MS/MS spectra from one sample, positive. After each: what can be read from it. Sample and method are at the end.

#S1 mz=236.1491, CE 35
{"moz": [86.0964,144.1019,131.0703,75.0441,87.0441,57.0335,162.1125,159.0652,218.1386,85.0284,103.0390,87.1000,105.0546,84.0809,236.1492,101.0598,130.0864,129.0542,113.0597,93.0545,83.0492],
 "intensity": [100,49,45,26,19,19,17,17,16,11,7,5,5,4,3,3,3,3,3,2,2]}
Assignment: Tentative composition C10H22NO5+. (p = 0.75). RT 14.1 min.
Candidates for C10H21NO5 [M+H]+, with the chance of each: C[N+](C)(C)C(CCOCC(O)CO)C(=O)[O-] (0.24) | not listed (0.76)
Fragment ions: m/z 57.0335 C3H5O+ | m/z 75.0441 C3H7O2+ | m/z 85.0284 C4H5O2+ | m/z 86.0964 C5H12N+ | m/z 87.0441 C4H7O2+ | m/z 103.0390 C4H7O3+ | m/z 105.0546 C4H9O3+ | m/z 131.0703 C6H11O3+ | m/z 144.1019 C7H14NO2+ loss of C3H8O3 | m/z 159.0652 C7H11O4+ loss of C3H11NO | m/z 162.1125 C7H16NO3+ loss of C3H6O2 | m/z 218.1386 C10H20NO4+ loss of H2O | m/z 236.1492 C10H22NO5+ (precursor)

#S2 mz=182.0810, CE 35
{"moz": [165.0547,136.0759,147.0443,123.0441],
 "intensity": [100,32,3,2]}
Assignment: C9H12NO3+; most likely C9H11NO3 as [M+H]+. No structure assigned. (p = 0.81). RT 11.8 min.
Candidates for C9H11NO3 [M+H]+, with the chance of each: Tyrosine, NC(Cc1ccc(O)cc1)C(=O)O (0.34) | not listed (0.66)
Fragment ions: m/z 136.0759 C8H10NO+ loss of CH2O2 | m/z 165.0547 C9H9O3+ loss of NH3

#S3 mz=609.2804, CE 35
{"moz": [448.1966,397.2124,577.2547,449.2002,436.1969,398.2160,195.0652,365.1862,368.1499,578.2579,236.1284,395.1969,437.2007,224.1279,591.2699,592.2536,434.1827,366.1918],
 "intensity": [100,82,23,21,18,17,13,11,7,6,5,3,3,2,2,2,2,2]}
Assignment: [M+H]+ of Reserpine (C33H40N2O9); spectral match. COC(=O)C1C2CC3c4[nH]c5cc(OC)ccc5c4CCN3CC2CC(OC(=O)c2cc(OC)c(OC)c(OC)c2)C1OC. (Yohimbine alkaloids). RT 1.3 min.
Fragment ions: m/z 195.0652 C10H11O4+ | m/z 224.1279 C12H18NO3+ | m/z 236.1284 C13H18NO3+ | m/z 365.1862 C22H25N2O3+ | m/z 368.1499 C21H22NO5+ | m/z 397.2124 C23H29N2O4+ | m/z 436.1969 C22H30NO8+ | m/z 448.1966 C23H30NO8+ | m/z 577.2547 C32H37N2O8+ loss of CH4O | m/z 591.2699 C33H39N2O8+ loss of H2O | m/z 592.2536 C33H38NO9+ loss of NH3

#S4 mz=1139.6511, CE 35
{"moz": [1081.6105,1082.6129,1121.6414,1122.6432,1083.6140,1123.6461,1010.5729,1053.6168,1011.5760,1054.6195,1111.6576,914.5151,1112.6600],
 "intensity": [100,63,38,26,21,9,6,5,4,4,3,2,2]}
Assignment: Unknown. RT 14.8 min.

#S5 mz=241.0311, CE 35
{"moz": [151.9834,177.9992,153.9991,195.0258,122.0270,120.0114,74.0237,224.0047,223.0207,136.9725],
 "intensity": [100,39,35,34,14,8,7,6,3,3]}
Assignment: Putatively Cystine (C6H12N2O4S2, [M+H]+): C(SSCC(N)C(=O)O)C(N)C(=O)O Stereochemistry is not determined. Compound class: Organic acids and derivatives > Carboxylic acids and derivatives. RT 23.5 min.
Fragment ions: m/z 74.0237 C2H4NO2+ | m/z 120.0114 C3H6NO2S+ | m/z 122.0270 C3H8NO2S+ | m/z 136.9725 C3H5O2S2+ | m/z 151.9834 C3H6NO2S2+ loss of C3H7NO2 | m/z 153.9991 C3H8NO2S2+ loss of C3H5NO2 | m/z 177.9992 C5H8NO2S2+ loss of CH5NO2 | m/z 195.0258 C5H11N2O2S2+ loss of CH2O2 | m/z 223.0207 C6H11N2O3S2+ loss of H2O | m/z 224.0047 C6H10NO4S2+ loss of NH3

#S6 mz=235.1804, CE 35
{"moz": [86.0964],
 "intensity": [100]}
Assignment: C14H23N2O+; most likely C14H22N2O as [M+H]+. No structure assigned. (p = 0.92). RT 11.0 min.
Fragment ions: m/z 86.0964 C5H12N+

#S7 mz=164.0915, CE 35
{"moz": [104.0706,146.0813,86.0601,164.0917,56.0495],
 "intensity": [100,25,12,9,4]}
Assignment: C6H14NO4+; most likely C6H13NO4 as [M+H]+. No structure assigned. Likely class: Carboxylic acids and derivatives. (p = 0.99). RT 13.4 min.
Candidates for C6H13NO4 [M+H]+, with the chance of each: 3-(2,3-dihydroxypropylamino)propanoic acid, O=C(O)CCNCC(O)CO (0.15) | [bis(2-hydroxyethyl)amino] acetate, CC(=O)ON(CCO)CCO (0.08) | not listed (0.77)
Fragment ions: m/z 86.0601 C4H8NO+ loss of C2H6O3 | m/z 104.0706 C4H10NO2+ loss of C2H4O2 | m/z 146.0813 C6H12NO3+ loss of H2O | m/z 164.0917 C6H14NO4+ (precursor)

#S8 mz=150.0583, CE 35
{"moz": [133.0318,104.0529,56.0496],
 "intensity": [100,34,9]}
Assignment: Level 2: Methionine | C5H11NO2S | [M+H]+ | CSCCC(N)C(=O)O. Belongs to Organic acids and derivatives > Carboxylic acids and derivatives. RT 11.1 min.
Fragment ions: m/z 56.0496 C3H6N+ loss of C2H6O2S | m/z 104.0529 C4H10NS+ loss of CH2O2 | m/z 133.0318 C5H9O2S+ loss of NH3

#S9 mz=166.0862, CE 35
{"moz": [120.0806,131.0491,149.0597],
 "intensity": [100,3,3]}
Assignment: Phenylalanine, NC(Cc1ccccc1)C(=O)O; C9H11NO2, [M+H]+. No standard was run. Likely class: Carboxylic acids and derivatives. (p = 0.93). RT 10.0 min.
Candidates for C9H11NO2 [M+H]+, with the chance of each: Phenylalanine, NC(Cc1ccccc1)C(=O)O (0.93) | not listed (0.07)
Fragment ions: m/z 120.0806 C8H10N+ phenylalanine immonium

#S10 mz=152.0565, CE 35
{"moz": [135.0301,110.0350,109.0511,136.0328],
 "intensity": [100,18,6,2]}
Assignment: The ion is C5H6N5O+. Likely class: Imidazopyrimidines. (p = 1.00). RT 11.9 min.
Fragment ions: m/z 109.0511 C4H5N4+ loss of HNCO | m/z 110.0350 C4H4N3O+ loss of CH2N2 | m/z 135.0301 C5H3N4O+ loss of NH3

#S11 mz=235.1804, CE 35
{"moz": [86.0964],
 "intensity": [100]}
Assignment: C14H23N2O+; most likely C14H22N2O as [M+H]+. No structure assigned. (p = 0.92). RT 6.0 min.
Fragment ions: m/z 86.0964 C5H12N+

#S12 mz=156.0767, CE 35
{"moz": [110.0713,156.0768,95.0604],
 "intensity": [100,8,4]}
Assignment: histidine, NC(Cc1c[nH]cn1)C(=O)O; C6H9N3O2, [M+H]+. No standard was run. Likely class: Carboxylic acids and derivatives. (p = 0.92). RT 23.8 min.
Candidates for C6H9N3O2 [M+H]+, with the chance of each: histidine, NC(Cc1c[nH]cn1)C(=O)O (0.92) | not listed (0.08)
Fragment ions: m/z 110.0713 C5H8N3+ histidine immonium | m/z 156.0768 C6H10N3O2+ (precursor)

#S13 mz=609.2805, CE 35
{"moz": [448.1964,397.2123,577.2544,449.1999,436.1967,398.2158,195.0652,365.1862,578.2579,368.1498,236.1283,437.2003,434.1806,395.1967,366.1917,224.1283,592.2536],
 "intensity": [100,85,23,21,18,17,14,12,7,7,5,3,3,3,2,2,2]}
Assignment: Neutral formula C33H40N2O9 ([M+H]+); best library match Reserpine, SMILES COC(=O)C1C2CC3c4[nH]c5cc(OC)ccc5c4CCN3CC2CC(OC(=O)c2cc(OC)c(OC)c(OC)c2)C1OC. Class: Alkaloids and derivatives > Yohimbine alkaloids. RT 0.3 min.
Fragment ions: m/z 195.0652 C10H11O4+ | m/z 224.1283 C12H18NO3+ | m/z 236.1283 C13H18NO3+ | m/z 365.1862 C22H25N2O3+ | m/z 368.1498 C21H22NO5+ | m/z 397.2123 C23H29N2O4+ | m/z 434.1806 C22H28NO8+ | m/z 436.1967 C22H30NO8+ | m/z 448.1964 C23H30NO8+ | m/z 577.2544 C32H37N2O8+ loss of CH4O | m/z 592.2536 C33H38NO9+ loss of NH3

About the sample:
Source given for the study: Chlamydomonas reinhardtii
Instrument: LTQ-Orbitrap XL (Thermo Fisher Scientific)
Run details: organism: Chlamydomonas reinhardtii; strain: C-9
Project: Chlamydomonas reinhardtii metabolite analysis
Repository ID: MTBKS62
